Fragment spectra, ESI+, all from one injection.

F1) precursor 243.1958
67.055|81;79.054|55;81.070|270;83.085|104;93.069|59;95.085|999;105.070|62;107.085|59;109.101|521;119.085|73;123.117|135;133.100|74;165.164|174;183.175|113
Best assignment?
The ion is C14H27O3+. tR 419 s.
Assigned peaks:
67.055 = C5H7+
79.054 = C6H7+
81.070 = C6H9+
83.085 = C6H11+
93.069 = C7H9+
95.085 = C7H11+
105.070 = C8H9+
107.085 = C8H11+
109.101 = C8H13+
119.085 = C9H11+
123.117 = C9H15+
165.164 = C12H21+
183.175 = C12H23O+
Candidates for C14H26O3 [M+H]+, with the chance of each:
0.15 [(Z)-12-hydroxydodec-9-enyl] acetate, CC(=O)OCCCCCCCCC=CCCO
0.85 none of these

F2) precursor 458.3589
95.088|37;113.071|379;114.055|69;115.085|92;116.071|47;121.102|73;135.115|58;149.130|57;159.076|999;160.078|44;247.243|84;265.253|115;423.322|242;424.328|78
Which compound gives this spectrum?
The ion is C24H48N3O5+. tR 388 s.
Assigned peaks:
113.071 = C5H9N2O+
114.055 = C5H8NO2+
116.071 = C5H10NO2+
121.102 = C9H13+
159.076 = C6H11N2O3+
247.243 = C18H31+
265.253 = C18H33O+
423.322 = C24H43N2O4+

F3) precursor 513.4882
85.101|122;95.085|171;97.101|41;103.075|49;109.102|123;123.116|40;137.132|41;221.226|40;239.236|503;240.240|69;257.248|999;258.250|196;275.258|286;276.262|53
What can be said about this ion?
The ion is C32H65O4+. tR 533 s.
Assigned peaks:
85.101 = C6H13+
95.085 = C7H11+
97.101 = C7H13+
103.075 = C5H11O2+
109.102 = C8H13+
123.116 = C9H15+
137.132 = C10H17+
221.226 = C16H29+
239.236 = C16H31O+
257.248 = C16H33O2+
275.258 = C16H35O3+

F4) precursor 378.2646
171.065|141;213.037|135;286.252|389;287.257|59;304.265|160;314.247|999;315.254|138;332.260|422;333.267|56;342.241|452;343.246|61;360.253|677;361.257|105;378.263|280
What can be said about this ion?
The ion is C22H36NO4+. tR 380 s.
Assigned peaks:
171.065 = C8H11O4+
286.252 = C20H32N+
304.265 = C20H34NO+
314.247 = C21H32NO+
332.260 = C21H34NO2+
342.241 = C22H32NO2+
360.253 = C22H34NO3+
378.263 = C22H36NO4+ (precursor)

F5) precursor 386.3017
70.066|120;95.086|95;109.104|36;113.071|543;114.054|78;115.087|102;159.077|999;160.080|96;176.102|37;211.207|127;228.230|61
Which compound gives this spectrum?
Level 2: Citrulline-C14:0 | C20H39N3O4 | [M+H]+ | NC(=O)NCCCC(NC(=O)CCCCCCCCCCCCC)C(=O)O Branching and double-bond position are not determined by this spectrum. tR 400 s.
Assigned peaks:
95.086 = C7H11+
113.071 = C5H9N2O+
114.054 = C5H8NO2+
115.087 = C5H11N2O+
159.077 = C6H11N2O3+
176.102 = C6H14N3O3+
211.207 = C14H27O+

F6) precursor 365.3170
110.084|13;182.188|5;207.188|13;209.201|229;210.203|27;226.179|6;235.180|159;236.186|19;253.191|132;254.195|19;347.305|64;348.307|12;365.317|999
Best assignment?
The ion is C22H41N2O2+. tR 431 s.
Assigned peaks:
209.201 = C13H25N2+
235.180 = C14H23N2O+
253.191 = C14H25N2O2+
347.305 = C22H39N2O+
365.317 = C22H41N2O2+ (precursor)

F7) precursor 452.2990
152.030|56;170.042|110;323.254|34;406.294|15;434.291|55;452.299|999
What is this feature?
Ion C23H43NNaO6+, likely [M+Na]+ of C23H43NO6; structure open. tR 405 s.
Assigned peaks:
170.042 = C5H9NNaO4+
323.254 = C18H36NaO3+
406.294 = C22H41NNaO4+
452.299 = C23H43NNaO6+ (precursor)
Candidates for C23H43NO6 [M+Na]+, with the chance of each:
0.30 2-(12-hydroxyoctadecanoylamino)pentanedioic acid, CCCCCCC(O)CCCCCCCCCCC(=O)NC(CCC(=O)O)C(=O)O
0.05 3-hydroxyoctadecanoyl glutamic acid, CCCCCCCCCCCCCCCC(O)CC(=O)NC(CCC(=O)O)C(=O)O (in silico)
0.03 CCCCCCCCCCCCC(O)CCCCC(=O)NC(CCC(=O)O)C(=O)O (in silico)
0.62 none of these

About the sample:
Source given for the study: food metagenome
MS platform: maXis
Sample: method: C18 reversed-phase UHPLC, maXis Impact, positive mode; material: beef; extract: ethanol
Data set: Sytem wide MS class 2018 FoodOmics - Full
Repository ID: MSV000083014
